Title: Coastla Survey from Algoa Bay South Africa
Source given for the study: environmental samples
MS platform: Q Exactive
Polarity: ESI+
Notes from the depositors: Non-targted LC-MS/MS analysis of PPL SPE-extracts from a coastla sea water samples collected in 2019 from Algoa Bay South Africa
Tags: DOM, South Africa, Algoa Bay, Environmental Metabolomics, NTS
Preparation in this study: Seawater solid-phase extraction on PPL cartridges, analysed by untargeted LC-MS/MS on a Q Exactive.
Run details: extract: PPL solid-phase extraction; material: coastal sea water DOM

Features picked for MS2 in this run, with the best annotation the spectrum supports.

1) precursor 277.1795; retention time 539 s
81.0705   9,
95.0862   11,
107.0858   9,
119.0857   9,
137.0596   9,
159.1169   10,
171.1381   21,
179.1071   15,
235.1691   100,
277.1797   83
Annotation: The ion is C17H25O3+.
Peak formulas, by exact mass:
  81.0705 C6H9+
  95.0862 C7H11+
  107.0858 C8H11+
  119.0857 C9H11+
  137.0596 C8H9O2+
  171.1381 C10H19O2+
  179.1071 C11H15O2+ loss of C6H10O
  235.1691 C15H23O2+ loss of C2H2O
  277.1797 C17H25O3+ (precursor)

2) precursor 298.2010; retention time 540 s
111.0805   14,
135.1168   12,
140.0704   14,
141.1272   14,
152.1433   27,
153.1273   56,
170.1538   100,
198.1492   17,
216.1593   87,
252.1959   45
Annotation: C16H28NO4+; most likely C16H27NO4 as [M+H]+. No structure assigned. Likely class: Carboxylic acids and derivatives.
Peak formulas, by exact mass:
  111.0805 C7H11O+
  135.1168 C10H15+
  140.0704 C7H10NO2+
  141.1272 C9H17O+
  152.1433 C10H18N+
  153.1273 C10H17O+
  170.1538 C10H20NO+
  198.1492 C11H20NO2+
  216.1593 C11H22NO3+ loss of C5H6O
  252.1959 C15H26NO2+ loss of CH2O2

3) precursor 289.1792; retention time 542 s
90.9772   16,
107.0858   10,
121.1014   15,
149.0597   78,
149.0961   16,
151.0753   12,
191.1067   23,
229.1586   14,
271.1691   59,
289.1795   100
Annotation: The ion is C18H25O3+.
Peak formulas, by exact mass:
  107.0858 C8H11+
  149.0597 C9H9O2+
  149.0961 C10H13O+
  151.0753 C9H11O2+
  191.1067 C12H15O2+ loss of C6H10O
  229.1586 C16H21O+ loss of C2H4O2
  271.1691 C18H23O2+ loss of H2O
  289.1795 C18H25O3+ (precursor)

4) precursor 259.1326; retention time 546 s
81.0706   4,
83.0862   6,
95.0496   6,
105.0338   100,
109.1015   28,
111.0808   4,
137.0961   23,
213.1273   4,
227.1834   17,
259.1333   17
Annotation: The ion is C16H19O3+.
Peak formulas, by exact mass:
  83.0862 C6H11+
  95.0496 C6H7O+
  105.0338 C7H5O+
  109.1015 C8H13+
  137.0961 C9H13O+
  259.1333 C16H19O3+ (precursor)

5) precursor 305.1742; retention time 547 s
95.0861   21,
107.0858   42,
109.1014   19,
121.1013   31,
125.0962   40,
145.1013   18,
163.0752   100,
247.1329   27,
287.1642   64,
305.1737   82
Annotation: The ion is C18H25O4+.
Peak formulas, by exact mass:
  95.0861 C7H11+
  107.0858 C8H11+
  109.1014 C8H13+
  125.0962 C8H13O+
  163.0752 C10H11O2+
  247.1329 C15H19O3+ loss of C3H6O
  287.1642 C18H23O3+ loss of H2O
  305.1737 C18H25O4+ (precursor)

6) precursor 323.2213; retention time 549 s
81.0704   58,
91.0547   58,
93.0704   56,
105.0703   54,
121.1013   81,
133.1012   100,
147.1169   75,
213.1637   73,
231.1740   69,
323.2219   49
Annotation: The ion is C19H31O4+.
Peak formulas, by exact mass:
  81.0704 C6H9+
  91.0547 C7H7+
  93.0704 C7H9+
  105.0703 C8H9+
  147.1169 C11H15+
  213.1637 C16H21+
  231.1740 C16H23O+ loss of C3H8O3
  323.2219 C19H31O4+ (precursor)

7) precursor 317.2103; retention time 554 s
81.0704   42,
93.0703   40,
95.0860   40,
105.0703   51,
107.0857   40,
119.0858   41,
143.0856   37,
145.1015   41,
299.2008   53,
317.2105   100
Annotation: The ion is C20H29O3+.
Peak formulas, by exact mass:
  81.0704 C6H9+
  93.0703 C7H9+
  95.0860 C7H11+
  105.0703 C8H9+
  107.0857 C8H11+
  119.0858 C9H11+
  143.0856 C11H11+
  299.2008 C20H27O2+ loss of H2O
  317.2105 C20H29O3+ (precursor)

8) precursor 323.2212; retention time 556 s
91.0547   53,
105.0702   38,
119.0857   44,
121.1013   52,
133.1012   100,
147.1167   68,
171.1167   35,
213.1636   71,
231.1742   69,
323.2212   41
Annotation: The ion is C19H31O4+.
Peak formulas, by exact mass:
  91.0547 C7H7+
  105.0702 C8H9+
  119.0857 C9H11+
  147.1167 C11H15+
  171.1167 C13H15+
  213.1636 C16H21+
  231.1742 C16H23O+ loss of C3H8O3
  323.2212 C19H31O4+ (precursor)

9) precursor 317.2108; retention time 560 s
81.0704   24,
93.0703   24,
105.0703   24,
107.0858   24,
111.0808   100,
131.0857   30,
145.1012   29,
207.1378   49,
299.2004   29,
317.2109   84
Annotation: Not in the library, but it fragments like 4-Androsten-11beta-ol-3,17-dione (CC12CC(O)C3C(CCC4=CC(=O)CCC43C)C1CCC2=O) offset by +14.0157 = +CH2. So [M+H]+ of C20H28O3. Treat the relationship as a lead only.
Peak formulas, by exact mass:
  81.0704 C6H9+
  93.0703 C7H9+
  105.0703 C8H9+
  107.0858 C8H11+
  111.0808 C7H11O+
  131.0857 C10H11+
  317.2109 C20H29O3+ (precursor)

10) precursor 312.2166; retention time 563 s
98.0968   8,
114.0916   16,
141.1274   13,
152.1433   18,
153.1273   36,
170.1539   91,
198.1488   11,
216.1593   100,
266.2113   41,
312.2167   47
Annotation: The ion is C17H30NO4+.
Peak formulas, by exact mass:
  98.0968 C6H12N+
  114.0916 C6H12NO+
  141.1274 C9H17O+
  152.1433 C10H18N+
  153.1273 C10H17O+
  170.1539 C10H20NO+
  198.1488 C11H20NO2+
  216.1593 C11H22NO3+ loss of C6H8O
  266.2113 C16H28NO2+ loss of CH2O2
  312.2167 C17H30NO4+ (precursor)

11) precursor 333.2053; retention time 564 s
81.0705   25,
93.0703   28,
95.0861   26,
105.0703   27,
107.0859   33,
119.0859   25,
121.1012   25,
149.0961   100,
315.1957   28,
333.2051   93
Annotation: The ion is C20H29O4+.
Peak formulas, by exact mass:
  81.0705 C6H9+
  93.0703 C7H9+
  95.0861 C7H11+
  105.0703 C8H9+
  107.0859 C8H11+
  119.0859 C9H11+
  149.0961 C10H13O+
  315.1957 C20H27O3+ loss of H2O
  333.2051 C20H29O4+ (precursor)

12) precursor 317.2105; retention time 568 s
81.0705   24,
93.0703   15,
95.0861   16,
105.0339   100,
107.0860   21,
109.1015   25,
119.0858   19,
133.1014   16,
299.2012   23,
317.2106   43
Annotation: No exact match. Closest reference: FA 20:4;O ([M+H-H2O]+ 303.2319), shifted by +13.9793 (+O -H2). That gives C20H29O3+. The link is tentative.
Peak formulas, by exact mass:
  81.0705 C6H9+
  93.0703 C7H9+
  95.0861 C7H11+
  105.0339 C7H5O+
  107.0860 C8H11+
  109.1015 C8H13+
  119.0858 C9H11+
  299.2012 C20H27O2+ loss of H2O
  317.2106 C20H29O3+ (precursor)
